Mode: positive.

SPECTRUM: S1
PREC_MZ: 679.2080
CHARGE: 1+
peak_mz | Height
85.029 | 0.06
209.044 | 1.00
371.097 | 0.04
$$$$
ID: C28H39O19+; most likely C28H38O19 as [M+H]+. No structure assigned. Likely class: Organooxygen compounds. CE 27.5.
Fragment ions: 85.029: C4H5O2+; 209.044: C10H9O5+; 371.097: C16H19O10+

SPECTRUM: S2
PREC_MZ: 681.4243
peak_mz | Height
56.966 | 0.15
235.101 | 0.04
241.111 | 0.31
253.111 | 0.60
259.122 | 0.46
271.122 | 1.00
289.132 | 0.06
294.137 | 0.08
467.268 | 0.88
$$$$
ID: No annotation. CE 27.5.

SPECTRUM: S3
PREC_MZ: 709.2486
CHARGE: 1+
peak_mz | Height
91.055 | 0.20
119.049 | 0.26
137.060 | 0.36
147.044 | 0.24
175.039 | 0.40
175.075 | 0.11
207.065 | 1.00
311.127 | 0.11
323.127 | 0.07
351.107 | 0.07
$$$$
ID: Composition C37H41O14+; not identified further. Likely class: 2-arylbenzofuran flavonoids. CE 27.5.
Fragment ions: 91.055: C7H7+; 119.049: C8H7O+; 137.060: C8H9O2+; 147.044: C9H7O2+; 175.039: C10H7O3+; 175.075: C11H11O2+; 207.065: C11H11O4+; 311.127: C19H19O4+; 323.127: C20H19O4+; 351.107: C17H19O8+

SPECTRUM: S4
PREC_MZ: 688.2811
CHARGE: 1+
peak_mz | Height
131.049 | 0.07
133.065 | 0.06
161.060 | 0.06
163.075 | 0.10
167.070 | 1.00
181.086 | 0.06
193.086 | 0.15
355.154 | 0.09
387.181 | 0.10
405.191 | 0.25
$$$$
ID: C31H46NO16+; most likely C31H42O16 as [M+NH4]+. No structure assigned. Likely class: Lignan glycosides. CE 27.5.
Fragment ions: 131.049: C9H7O+; 133.065: C9H9O+; 161.060: C10H9O2+; 163.075: C10H11O2+; 167.070: C9H11O3+; 181.086: C10H13O3+; 193.086: C11H13O3+; 355.154: C21H23O5+; 387.181: C22H27O6+; 405.191: C22H29O7+

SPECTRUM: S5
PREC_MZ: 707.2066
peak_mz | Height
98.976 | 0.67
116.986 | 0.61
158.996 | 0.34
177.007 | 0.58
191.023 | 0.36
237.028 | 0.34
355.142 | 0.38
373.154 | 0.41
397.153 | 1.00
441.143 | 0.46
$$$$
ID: No confident match or formula. CE 27.5.

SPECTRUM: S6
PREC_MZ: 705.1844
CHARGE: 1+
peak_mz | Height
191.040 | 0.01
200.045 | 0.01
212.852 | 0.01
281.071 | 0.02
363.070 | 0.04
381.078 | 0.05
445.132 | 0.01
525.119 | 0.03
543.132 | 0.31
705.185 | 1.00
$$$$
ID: C27H38NaO20+; most likely C27H38O20 as [M+Na]+. No structure assigned. CE 27.5.
Fragment ions: 363.070: C15H16NaO9+; 445.132: C17H26NaO12+; 543.132: C21H28NaO15+; 705.185: precursor

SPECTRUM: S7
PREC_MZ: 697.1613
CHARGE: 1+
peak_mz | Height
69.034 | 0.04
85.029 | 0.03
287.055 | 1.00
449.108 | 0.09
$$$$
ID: C30H33O19+; most likely C30H32O19 as [M+H]+. No structure assigned. Likely class: Flavonoids. CE 27.5.
Fragment ions: 69.034: C4H5O+; 287.055: C15H11O6+; 449.108: C21H21O11+
Possible structures for C30H32O19 [M+H]+ (probability): 9% O=C(O)CC(=O)OCC1OC(OCC2OC(Oc3c(-c4ccc(O)cc4)oc4cc(O)cc(O)c4c3=O)C(O)C(O)C2O)C(O)C(O)C1O (in silico); 4% O=C(O)CC(=O)OCC1OC(Oc2c(-c3ccc(OC4OC(CO)C(O)C(O)C4O)cc3)oc3cc(O)cc(O)c3c2=O)C(O)C(O)C1O (in silico); 4% Kaempferol 3-(6''-malonylglucoside)-7-glucoside, O=C(O)CC(=O)OCC1OC(Oc2c(-c3ccc(O)cc3)oc3cc(OC4OC(CO)C(O)C(O)C4O)cc(O)c3c2=O)C(O)C(O)C1O; 83% something else

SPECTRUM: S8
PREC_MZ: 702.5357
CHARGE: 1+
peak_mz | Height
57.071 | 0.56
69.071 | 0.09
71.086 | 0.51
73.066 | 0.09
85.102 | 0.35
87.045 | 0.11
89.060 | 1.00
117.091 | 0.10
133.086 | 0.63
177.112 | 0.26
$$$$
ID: C35H76NO12+; most likely C35H72O12 as [M+NH4]+. No structure assigned. Likely class: Organooxygen compounds. CE 27.5.
Fragment ions: 57.071: C4H9+; 69.071: C5H9+; 71.086: C5H11+; 73.066: C4H9O+; 85.102: C6H13+; 87.045: C4H7O2+; 89.060: C4H9O2+; 117.091: C6H13O2+; 133.086: C6H13O3+; 177.112: C8H17O4+
Possible structures for C35H72O12 [M+NH4]+ (probability): 30% CCCCCCCCCCCCCOCCOCCOCCOCCOCCOCCOCCOCCOCCOCCOCCO; 8% CC(C)CCCCCCCCCCOCCOCCOCCOCCOCCOCCOCCOCCOCCOCCOCCO; 62% something else

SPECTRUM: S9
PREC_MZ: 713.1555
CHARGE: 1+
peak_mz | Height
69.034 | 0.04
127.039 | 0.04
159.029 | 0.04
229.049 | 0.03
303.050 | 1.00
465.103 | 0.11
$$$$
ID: C30H33O20+; most likely C30H32O20 as [M+H]+. No structure assigned. Likely class: Flavonoids. CE 27.5.
Fragment ions: 69.034: C4H5O+; 303.050: C15H11O7+; 465.103: C21H21O12+
Possible structures for C30H32O20 [M+H]+ (probability): 13% O=C(O)CC(=O)OCC1OC(Oc2c(-c3ccc(OC4OC(CO)C(O)C(O)C4O)c(O)c3)oc3cc(O)cc(O)c3c2=O)C(O)C(O)C1O; 11% O=C(O)CC(=O)OCC1OC(OCC2OC(Oc3c(-c4ccc(O)c(O)c4)oc4cc(O)cc(O)c4c3=O)C(O)C(O)C2O)C(O)C(O)C1O (in silico); 3% O=C(O)CC(=O)OCC1OC(Oc2c(-c3ccc(O)c(OC4OC(CO)C(O)C(O)C4O)c3)oc3cc(O)cc(O)c3c2=O)C(O)C(O)C1O (in silico); 73% something else

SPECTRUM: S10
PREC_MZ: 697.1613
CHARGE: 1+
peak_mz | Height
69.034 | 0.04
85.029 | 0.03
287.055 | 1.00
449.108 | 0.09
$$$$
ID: C30H33O19+; most likely C30H32O19 as [M+H]+. No structure assigned. Likely class: Flavonoids. CE 27.5.
Fragment ions: 69.034: C4H5O+; 287.055: C15H11O6+; 449.108: C21H21O11+
Possible structures for C30H32O19 [M+H]+ (probability): 9% O=C(O)CC(=O)OCC1OC(OCC2OC(Oc3c(-c4ccc(O)cc4)oc4cc(O)cc(O)c4c3=O)C(O)C(O)C2O)C(O)C(O)C1O (in silico); 4% O=C(O)CC(=O)OCC1OC(Oc2c(-c3ccc(OC4OC(CO)C(O)C(O)C4O)cc3)oc3cc(O)cc(O)c3c2=O)C(O)C(O)C1O (in silico); 4% Kaempferol 3-(6''-malonylglucoside)-7-glucoside, O=C(O)CC(=O)OCC1OC(Oc2c(-c3ccc(O)cc3)oc3cc(OC4OC(CO)C(O)C(O)C4O)cc(O)c3c2=O)C(O)C(O)C1O; 83% something else

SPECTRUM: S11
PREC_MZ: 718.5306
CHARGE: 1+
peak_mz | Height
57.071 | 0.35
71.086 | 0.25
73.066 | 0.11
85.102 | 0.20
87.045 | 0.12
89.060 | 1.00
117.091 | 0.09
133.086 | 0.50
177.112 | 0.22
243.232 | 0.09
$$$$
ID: C35H76NO13+; most likely C35H72O13 as [M+NH4]+. No structure assigned. Likely class: Organooxygen compounds. CE 27.5.
Fragment ions: 57.071: C4H9+; 71.086: C5H11+; 73.066: C4H9O+; 85.102: C6H13+; 87.045: C4H7O2+; 89.060: C4H9O2+; 117.091: C6H13O2+; 133.086: C6H13O3+; 177.112: C8H17O4+; 243.232: C15H31O2+
Possible structures for C35H72O13 [M+NH4]+ (probability): 48% CCCCCCCCCCCOCCOCCOCCOCCOCCOCCOCCOCCOCCOCCOCCOCCO; 52% something else

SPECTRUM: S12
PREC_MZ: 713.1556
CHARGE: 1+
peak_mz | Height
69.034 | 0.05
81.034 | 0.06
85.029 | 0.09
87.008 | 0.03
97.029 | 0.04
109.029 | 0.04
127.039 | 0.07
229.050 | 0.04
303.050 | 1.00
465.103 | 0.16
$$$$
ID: C30H33O20+; most likely C30H32O20 as [M+H]+. No structure assigned. Likely class: Flavonoids. CE 27.5.
Fragment ions: 69.034: C4H5O+; 81.034: C5H5O+; 85.029: C4H5O2+; 109.029: C6H5O2+; 127.039: C6H7O3+; 303.050: C15H11O7+; 465.103: C21H21O12+
Possible structures for C30H32O20 [M+H]+ (probability): 13% O=C(O)CC(=O)OCC1OC(Oc2c(-c3ccc(OC4OC(CO)C(O)C(O)C4O)c(O)c3)oc3cc(O)cc(O)c3c2=O)C(O)C(O)C1O; 11% O=C(O)CC(=O)OCC1OC(OCC2OC(Oc3c(-c4ccc(O)c(O)c4)oc4cc(O)cc(O)c4c3=O)C(O)C(O)C2O)C(O)C(O)C1O (in silico); 3% O=C(O)CC(=O)OCC1OC(Oc2c(-c3ccc(O)c(OC4OC(CO)C(O)C(O)C4O)c3)oc3cc(O)cc(O)c3c2=O)C(O)C(O)C1O (in silico); 73% something else

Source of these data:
Study organism: Hemerocallis fulva
MS platform: Q Exactive
Data set: Reference metabolome of Hemerocallis fulva, several tissues, redundant spectra removed
